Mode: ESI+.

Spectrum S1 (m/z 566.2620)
mz 70.0583, I 3
mz 86.0917, I 4
mz 120.0773, I 7
mz 127.0829, I 2
mz 129.0991, I 3
mz 130.0607, I 8, annotation C4H8N3O2+
mz 132.0784, I 8
mz 142.0827, I 3
mz 143.1132, I 2
mz 144.0768, I 9, annotation C5H10N3O2+
mz 146.0549, I 2
mz 159.0892, I 100
mz 160.0908, I 11
mz 169.0927, I 3
mz 170.0573, I 7
mz 187.1048, I 16
mz 201.1214, I 4
mz 215.0995, I 4
mz 229.1166, I 2
mz 286.1444, I 3
mz 297.1566, I 2
mz 307.1462, I 4, annotation C24H19+
mz 335.1398, I 26
mz 336.1472, I 5
mz 338.1304, I 4
mz 352.1689, I 6, annotation C25H22NO+
Likely formula C29H35N5O7 ([M+H]+, ion C29H36N5O7+). Likely class: Polypeptides. Estimated probability 0.96. RT = 276 s.
Structure candidates for C29H35N5O7 [M+H]+, most likely first: CC(C)C(NC(=O)C(N)CC(=O)O)C(=O)NC(Cc1c[nH]c2ccccc12)C(=O)NC(Cc1ccccc1)C(=O)O (in silico) 0.13; CC(C)C(N)C(=O)NC(CC(=O)O)C(=O)NC(Cc1c[nH]c2ccccc12)C(=O)NC(Cc1ccccc1)C(=O)O (in silico) 0.05; other 0.82

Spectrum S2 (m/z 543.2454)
mz 70.0584, I 4
mz 72.0744, I 3
mz 74.0547, I 7
mz 84.0392, I 4
mz 86.0907, I 9
mz 102.0510, I 11
mz 103.0520, I 3
mz 120.0767, I 100
mz 121.0799, I 12
mz 129.1001, I 5
mz 136.0710, I 5, annotation C3H10N3O3+
mz 140.0658, I 3
mz 156.0733, I 4
mz 158.0822, I 3
mz 166.0845, I 30, annotation C7H10N4O+•
mz 167.0840, I 5
mz 185.0909, I 5, annotation C8H13N2O3+
mz 186.0877, I 4
mz 187.1043, I 3
mz 203.1022, I 6, annotation C8H15N2O4+
mz 213.0856, I 4
mz 227.1087, I 3
mz 229.1572, I 5, annotation C16H21O+
mz 231.0996, I 7
mz 242.1510, I 3
mz 249.1220, I 58, annotation C13H17N2O3+
mz 250.1255, I 12
mz 254.0593, I 3
mz 267.1329, I 33, annotation C13H19N2O4+
mz 268.1370, I 6
mz 277.1167, I 22, annotation C14H17N2O4+
mz 278.1199, I 4
mz 291.1216, I 3
mz 332.1590, I 3
mz 360.1552, I 6, annotation C18H22N3O5+
mz 378.1682, I 5, annotation C23H24NO4+
Likely formula C27H34N4O8 ([M+H]+, ion C27H35N4O8+). Estimated probability 0.97. RT = 232 s.
Structure candidates for C27H34N4O8 [M+H]+, most likely first: CC(O)C(NC(=O)C(CCC(=O)O)NC(=O)C(N)Cc1ccccc1)C(=O)NC(Cc1ccccc1)C(=O)O (in silico) 0.16; other 0.84

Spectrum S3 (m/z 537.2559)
mz 70.0603, I 5
mz 84.0394, I 7
mz 84.0746, I 4
mz 86.0900, I 9
mz 102.0491, I 18
mz 103.0523, I 3
mz 110.0664, I 7
mz 116.0707, I 4
mz 120.0772, I 100
mz 121.0800, I 8
mz 129.0623, I 6
mz 129.0993, I 4
mz 132.0987, I 10
mz 136.0731, I 7
mz 137.0657, I 2
mz 159.0900, I 2
mz 166.0858, I 2
mz 167.0782, I 7
mz 168.0609, I 2
mz 186.1240, I 2
mz 195.0770, I 10
mz 201.1226, I 2
mz 213.0856, I 12, annotation C9H13N2O4+
mz 223.0690, I 3
mz 229.1523, I 4
mz 231.0972, I 37, annotation C9H15N2O5+
mz 232.1018, I 5
mz 233.1656, I 4
mz 241.0804, I 10, annotation C10H13N2O5+
mz 249.1219, I 8, annotation C13H17N2O3+
mz 250.1249, I 2
mz 259.0929, I 25
mz 260.0923, I 4
mz 279.1690, I 26, annotation C15H23N2O3+
mz 280.1729, I 3
mz 342.1372, I 3
The ion is C25H37N4O9+. Estimated probability 0.94. RT = 233 s

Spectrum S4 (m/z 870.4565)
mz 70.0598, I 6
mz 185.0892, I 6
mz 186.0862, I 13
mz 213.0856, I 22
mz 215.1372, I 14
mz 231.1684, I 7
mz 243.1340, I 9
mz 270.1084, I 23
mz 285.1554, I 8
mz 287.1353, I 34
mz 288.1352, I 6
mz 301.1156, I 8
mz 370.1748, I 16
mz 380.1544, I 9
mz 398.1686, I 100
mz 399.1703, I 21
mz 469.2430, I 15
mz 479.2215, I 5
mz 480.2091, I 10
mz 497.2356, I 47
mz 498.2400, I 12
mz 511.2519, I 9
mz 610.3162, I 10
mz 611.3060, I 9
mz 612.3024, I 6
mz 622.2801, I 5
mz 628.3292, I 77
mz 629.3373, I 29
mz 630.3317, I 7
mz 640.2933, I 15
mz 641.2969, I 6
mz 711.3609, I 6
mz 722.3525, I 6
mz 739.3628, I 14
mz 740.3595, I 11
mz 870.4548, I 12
No confident match or formula. RT = 239 s

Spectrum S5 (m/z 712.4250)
mz 70.0593, I 5
mz 86.0918, I 9
mz 102.0495, I 4
mz 127.0831, I 3
mz 155.0793, I 23, annotation C5H9N5O+•
mz 156.0831, I 3
mz 187.0712, I 5
mz 199.1801, I 7, annotation C11H23N2O+
mz 203.1378, I 11, annotation C9H19N2O3+
mz 215.1377, I 5, annotation C10H19N2O3+
mz 227.1733, I 6
mz 243.1334, I 7, annotation C11H19N2O4+
mz 244.0885, I 3
mz 256.1287, I 10, annotation C11H18N3O4+
mz 284.1241, I 89
mz 285.1260, I 13
mz 300.1541, I 6, annotation C13H22N3O5+
mz 301.1554, I 2
mz 314.1719, I 3
mz 332.1826, I 3
mz 369.2150, I 20
mz 370.2190, I 6
mz 373.1377, I 3
mz 389.2007, I 2
mz 397.2086, I 40
mz 398.2120, I 11
mz 415.2184, I 2
mz 468.2480, I 6
mz 482.3014, I 3
mz 486.2558, I 100
mz 487.2598, I 23
mz 488.2714, I 4
mz 510.2968, I 5
mz 595.3856, I 3
mz 599.3344, I 3
mz 712.4218, I 3, annotation C33H58N7O10+ (precursor)
Likely formula C33H57N7O10 ([M+H]+, ion C33H58N7O10+). Estimated probability 0.93. RT = 245 s

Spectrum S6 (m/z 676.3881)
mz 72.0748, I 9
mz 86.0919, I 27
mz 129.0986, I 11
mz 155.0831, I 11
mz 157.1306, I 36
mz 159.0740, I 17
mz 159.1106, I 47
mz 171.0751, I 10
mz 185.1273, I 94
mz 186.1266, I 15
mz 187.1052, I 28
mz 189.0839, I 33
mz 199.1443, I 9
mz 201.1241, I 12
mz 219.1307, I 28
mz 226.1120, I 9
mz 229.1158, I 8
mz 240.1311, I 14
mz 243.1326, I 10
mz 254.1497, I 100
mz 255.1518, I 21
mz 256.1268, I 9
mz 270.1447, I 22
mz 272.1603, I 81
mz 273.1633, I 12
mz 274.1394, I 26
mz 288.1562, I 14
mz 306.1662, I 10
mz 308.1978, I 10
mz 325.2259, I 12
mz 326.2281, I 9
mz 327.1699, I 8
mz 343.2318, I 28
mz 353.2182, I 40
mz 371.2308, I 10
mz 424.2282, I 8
No confident match or formula. RT = 208 s

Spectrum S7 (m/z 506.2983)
mz 70.0597, I 6
mz 72.0752, I 26
mz 86.0914, I 54
mz 101.0671, I 15
mz 110.0684, I 7
mz 120.0766, I 47
mz 121.0821, I 3
mz 129.0624, I 11
mz 129.0976, I 6
mz 130.0620, I 4
mz 136.0728, I 3
mz 143.1151, I 5
mz 159.0902, I 5, annotation C10H11N2+
mz 166.0842, I 91, annotation C7H10N4O+•
mz 167.0874, I 9
mz 171.1111, I 39
mz 172.1152, I 5
mz 181.0941, I 3
mz 185.0926, I 4
mz 185.1632, I 100
mz 186.1675, I 12
mz 199.1044, I 3
mz 213.1586, I 60, annotation C11H21N2O2+
mz 214.1610, I 11
mz 215.1354, I 3
mz 237.1221, I 26, annotation C12H17N2O3+
mz 238.1248, I 5
mz 242.1476, I 17
mz 243.1513, I 4
mz 270.1815, I 67
mz 271.1811, I 9
mz 294.1453, I 9
mz 304.1308, I 3
mz 313.2188, I 6
mz 341.2223, I 6, annotation C21H29N2O2+
mz 407.2293, I 4
Likely formula C25H39N5O6 ([M+H]+, ion C25H40N5O6+). Estimated probability 0.90. RT = 245 s

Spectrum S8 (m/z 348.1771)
mz 70.0599, I 2
mz 84.0379, I 2
mz 86.0929, I 24
mz 88.0353, I 4
mz 100.0372, I 4
mz 102.0513, I 4
mz 110.0665, I 2
mz 120.0628, I 4
mz 138.0892, I 6
mz 141.1002, I 15
mz 155.1133, I 3
mz 156.1010, I 16, annotation C8H14NO2+
mz 157.1005, I 2
mz 166.0807, I 3
mz 183.1090, I 8
mz 184.0979, I 5
mz 201.1224, I 100, annotation C9H17N2O3+
mz 202.1260, I 8
mz 215.1360, I 4
mz 245.0811, I 3
mz 330.1649, I 3
Likely formula C14H25N3O7 ([M+H]+, ion C14H26N3O7+). Likely class: Polypeptides. Estimated probability 0.98. RT = 82 s.
Structure candidates for C14H25N3O7 [M+H]+, most likely first: Asp-Leu-Thr, CC(C)CC(NC(=O)C(N)CC(=O)O)C(=O)NC(C(=O)O)C(C)O 0.06; Asp-Ile-Thr, CCC(C)C(NC(=O)C(N)CC(=O)O)C(=O)NC(C(=O)O)C(C)O 0.06; other 0.88

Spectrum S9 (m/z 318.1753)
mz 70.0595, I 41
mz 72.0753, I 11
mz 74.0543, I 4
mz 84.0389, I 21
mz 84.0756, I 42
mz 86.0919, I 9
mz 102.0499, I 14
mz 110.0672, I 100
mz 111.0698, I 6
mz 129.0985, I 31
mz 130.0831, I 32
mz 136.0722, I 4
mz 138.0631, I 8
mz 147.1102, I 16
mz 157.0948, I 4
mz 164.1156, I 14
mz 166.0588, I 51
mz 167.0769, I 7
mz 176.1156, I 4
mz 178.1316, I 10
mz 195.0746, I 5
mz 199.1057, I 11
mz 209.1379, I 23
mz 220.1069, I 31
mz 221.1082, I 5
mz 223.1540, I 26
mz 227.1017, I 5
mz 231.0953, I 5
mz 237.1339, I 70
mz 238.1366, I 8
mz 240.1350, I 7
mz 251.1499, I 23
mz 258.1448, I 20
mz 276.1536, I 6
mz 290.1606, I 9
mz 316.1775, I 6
No annotation. RT = 174 s

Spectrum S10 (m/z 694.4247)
mz 86.0925, I 17
mz 110.0668, I 56
mz 120.0772, I 9
mz 129.0977, I 7
mz 136.0705, I 7, annotation C3H10N3O3+
mz 157.1305, I 6
mz 178.1318, I 11
mz 185.1289, I 6, annotation C9H17N2O2+
mz 187.1072, I 10, annotation C8H15N2O3+
mz 197.1300, I 6
mz 201.1206, I 9
mz 203.1389, I 6, annotation C9H19N2O3+
mz 214.1514, I 14
mz 223.1538, I 87
mz 224.1561, I 19
mz 229.1164, I 12, annotation C8H15N5O3+•
mz 242.1489, I 39, annotation C11H20N3O3+
mz 251.1494, I 100, annotation C12H19N4O2+
mz 252.1505, I 25
mz 313.1877, I 7, annotation C15H21N8+
mz 314.1932, I 6, annotation C12H24N7O3+
mz 342.2025, I 7
mz 343.1975, I 7
mz 355.2351, I 9, annotation C18H27N8+
mz 361.1978, I 77, annotation C17H25N6O3+
mz 362.1964, I 15
mz 379.2093, I 52
mz 380.2141, I 16
mz 426.2773, I 6
mz 444.2824, I 9, annotation C21H34N9O2+
mz 464.3012, I 12
mz 492.2944, I 31
mz 563.3299, I 30
mz 564.3326, I 15
mz 676.4123, I 7, annotation C32H54N9O7+ (H2O lost)
mz 694.4257, I 53, annotation C32H56N9O8+ (precursor)
Likely formula C32H55N9O8 ([M+H]+, ion C32H56N9O8+). Estimated probability 0.90. RT = 247 s

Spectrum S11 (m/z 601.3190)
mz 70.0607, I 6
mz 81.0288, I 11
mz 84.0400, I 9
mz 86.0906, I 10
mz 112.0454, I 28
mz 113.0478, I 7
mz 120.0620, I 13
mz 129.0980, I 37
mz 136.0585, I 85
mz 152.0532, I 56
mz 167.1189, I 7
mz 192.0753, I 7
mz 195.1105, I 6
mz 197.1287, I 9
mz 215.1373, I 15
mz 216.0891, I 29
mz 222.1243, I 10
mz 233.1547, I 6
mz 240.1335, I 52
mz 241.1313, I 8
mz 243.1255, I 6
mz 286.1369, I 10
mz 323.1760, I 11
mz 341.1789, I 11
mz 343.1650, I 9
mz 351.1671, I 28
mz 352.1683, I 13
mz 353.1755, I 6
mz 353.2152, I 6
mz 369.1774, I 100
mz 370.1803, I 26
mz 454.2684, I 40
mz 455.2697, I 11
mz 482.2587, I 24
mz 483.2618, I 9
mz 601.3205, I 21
No annotation. RT = 164 s

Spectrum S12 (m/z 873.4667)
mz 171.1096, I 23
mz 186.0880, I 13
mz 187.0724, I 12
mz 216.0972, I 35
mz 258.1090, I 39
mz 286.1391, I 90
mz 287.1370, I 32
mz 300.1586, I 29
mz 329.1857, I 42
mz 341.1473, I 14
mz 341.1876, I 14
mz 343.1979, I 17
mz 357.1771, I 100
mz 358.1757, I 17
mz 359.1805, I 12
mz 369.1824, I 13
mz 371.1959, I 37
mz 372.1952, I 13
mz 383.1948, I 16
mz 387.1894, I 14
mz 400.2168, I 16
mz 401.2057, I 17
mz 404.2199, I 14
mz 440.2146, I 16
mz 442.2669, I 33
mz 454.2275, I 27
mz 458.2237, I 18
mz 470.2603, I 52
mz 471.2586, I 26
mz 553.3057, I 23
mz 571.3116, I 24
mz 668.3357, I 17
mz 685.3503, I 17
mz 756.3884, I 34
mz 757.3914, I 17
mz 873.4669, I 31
Unknown. RT = 227 s

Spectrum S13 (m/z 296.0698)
mz 65.0337, I 4
mz 93.0283, I 10
mz 93.0517, I 9
mz 94.0603, I 5
mz 99.0501, I 7
mz 108.0401, I 42
mz 109.0587, I 2
mz 134.0567, I 100
mz 135.0592, I 10
mz 136.0729, I 12
mz 146.0683, I 7
mz 147.0746, I 9
mz 148.0804, I 5
mz 150.0506, I 5, annotation C3H8N3O4+
mz 156.0098, I 14
mz 160.0852, I 12
mz 160.9994, I 5
mz 162.0632, I 18
mz 176.0269, I 4, annotation C8H6N3S+
mz 188.0802, I 22
mz 189.0842, I 6
mz 190.0969, I 3, annotation C10H12N3O+
mz 194.0343, I 10
mz 198.0206, I 51, annotation C8H8NO3S+ from *S(=O)(=O)c1ccc(NC(C)=O)cc1
mz 199.0270, I 4
mz 200.0120, I 3
mz 201.0648, I 2, annotation C11H9N2O2+ (CH5NO2S lost)
mz 214.0994, I 3
mz 232.1110, I 3
mz 236.0417, I 3
mz 296.0703, I 16, annotation C12H14N3O4S+ (precursor)
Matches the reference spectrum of Acetyl-sulfamethoxazole. Formula C12H13N3O4S, ion [M+H]+, structure CC(=O)Nc1ccc(S(=O)(=O)Nc2cc(C)on2)cc1. Compound class: Benzenoids / Benzene and substituted derivatives. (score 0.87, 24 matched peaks). RT = 255 s

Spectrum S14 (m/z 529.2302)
mz 84.0396, I 3
mz 102.0505, I 10
mz 103.0504, I 3
mz 110.0673, I 2
mz 120.0771, I 100
mz 121.0804, I 8
mz 166.0841, I 27
mz 167.0865, I 3
mz 171.0737, I 2
mz 186.0899, I 3
mz 189.0875, I 3
mz 199.0710, I 3
mz 207.1113, I 6, annotation C11H15N2O2+
mz 235.1072, I 3
mz 249.1224, I 27, annotation C13H17N2O3+
mz 250.1257, I 4
mz 253.1172, I 14, annotation C12H17N2O4+
mz 277.1180, I 11, annotation C14H17N2O4+
mz 364.1503, I 3
The ion is C26H33N4O8+. Likely class: Polypeptides. Estimated probability 0.99. RT = 225 s

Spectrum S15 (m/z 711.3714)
mz 70.0595, I 9
mz 86.0917, I 5
mz 120.0770, I 54
mz 121.0789, I 5
mz 199.1071, I 3
mz 201.1215, I 3
mz 207.1114, I 6, annotation C11H15N2O2+
mz 217.1175, I 100, annotation C9H17N2O4+
mz 218.1210, I 10
mz 233.1639, I 48, annotation C14H21N2O+
mz 234.1680, I 6
mz 235.1052, I 4
mz 245.1289, I 5
mz 261.1592, I 48, annotation C15H21N2O2+
mz 262.1614, I 8
mz 302.1857, I 2
mz 330.1813, I 54
mz 331.1823, I 9
mz 348.1924, I 24
mz 349.1959, I 5
mz 363.2067, I 3
mz 364.1863, I 12, annotation C18H26N3O5+
mz 365.1873, I 2
mz 449.2546, I 5, annotation C26H33N4O3+
mz 467.2645, I 3
mz 477.2519, I 7
mz 495.2560, I 3
Likely formula C36H50N6O9 ([M+H]+, ion C36H51N6O9+). Likely class: Polypeptides. Estimated probability 0.96. RT = 273 s

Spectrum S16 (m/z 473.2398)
mz 70.0602, I 26
mz 84.0371, I 4
mz 86.0915, I 11
mz 112.0755, I 5, annotation C6H10NO+
mz 113.1030, I 4
mz 118.0793, I 4
mz 120.0777, I 32
mz 157.1319, I 4
mz 159.0882, I 4
mz 169.1321, I 11, annotation C9H17N2O+
mz 183.1087, I 7, annotation C4H15N4O4+
mz 183.1468, I 6
mz 185.1649, I 5, annotation C10H21N2O+
mz 186.0904, I 5, annotation C12H12NO+
mz 187.0853, I 4
mz 200.1377, I 8
mz 201.1072, I 4
mz 215.1383, I 100, annotation C10H19N2O3+
mz 216.1414, I 12
mz 229.1538, I 13, annotation C11H21N2O3+
mz 231.1114, I 25, annotation C13H15N2O2+
mz 232.1171, I 5
The ion is C24H33N4O6+. Likely class: Polypeptides. Estimated probability 0.97. RT = 263 s

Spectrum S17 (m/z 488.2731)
mz 70.0597, I 5
mz 74.0557, I 2
mz 84.0393, I 14
mz 86.0913, I 28
mz 101.0666, I 21
mz 102.0511, I 5
mz 102.0693, I 2
mz 110.0677, I 8
mz 120.0769, I 10
mz 129.0633, I 2
mz 129.1006, I 3
mz 132.0981, I 15
mz 133.0576, I 2
mz 136.0728, I 4
mz 141.0991, I 6
mz 156.0991, I 16
mz 169.0943, I 3
mz 183.1103, I 9
mz 184.0948, I 4
mz 187.1053, I 8
mz 196.1445, I 3
mz 197.1263, I 27, annotation C8H15N5O+•
mz 198.1294, I 4
mz 201.1221, I 100, annotation C9H17N2O3+
mz 202.1235, I 8
mz 215.1377, I 16, annotation C10H19N2O3+
mz 223.1520, I 6
mz 225.1225, I 4, annotation C11H17N2O3+
mz 229.1187, I 10
mz 242.1495, I 50, annotation C11H20N3O3+
mz 243.1337, I 26, annotation C11H19N2O4+
mz 244.1367, I 2
mz 246.1408, I 2
mz 247.1284, I 4, annotation C10H19N2O5+
mz 251.1510, I 4
mz 260.1605, I 5, annotation C11H22N3O4+
The ion is C21H38N5O8+. Estimated probability 0.94. RT = 228 s

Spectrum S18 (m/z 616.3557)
mz 70.0602, I 3
mz 84.0395, I 4
mz 86.0917, I 30
mz 87.0936, I 2
mz 102.0499, I 10
mz 120.0752, I 3
mz 129.0995, I 2
mz 132.0955, I 5
mz 136.0752, I 4
mz 197.1260, I 10
mz 198.1255, I 2
mz 199.1778, I 2
mz 215.1384, I 100, annotation C10H19N2O3+
mz 216.1400, I 10
mz 225.1218, I 7, annotation C11H17N2O3+
mz 227.1746, I 5, annotation C12H23N2O2+
mz 229.1559, I 3
mz 243.1328, I 92, annotation C11H19N2O4+
mz 244.1380, I 9
mz 259.0907, I 3
mz 261.1412, I 7
mz 338.2125, I 5
mz 356.2194, I 10, annotation C19H32O6+•
mz 357.2239, I 4
mz 374.2277, I 5, annotation C17H32N3O6+
mz 485.2600, I 3
Likely formula C28H49N5O10 ([M+H]+, ion C28H50N5O10+). Estimated probability 0.98. RT = 265 s

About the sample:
Source: Homo sapiens
Mass spectrometer: maXis
This injection: material: sputum; extract: ethyl acetate and methanol; method: Bruker maXis Impact II, C18 reversed-phase LC-MS/MS; clinical group: cystic fibrosis
Data set: Longitudinal CF Sputum Samples
Repository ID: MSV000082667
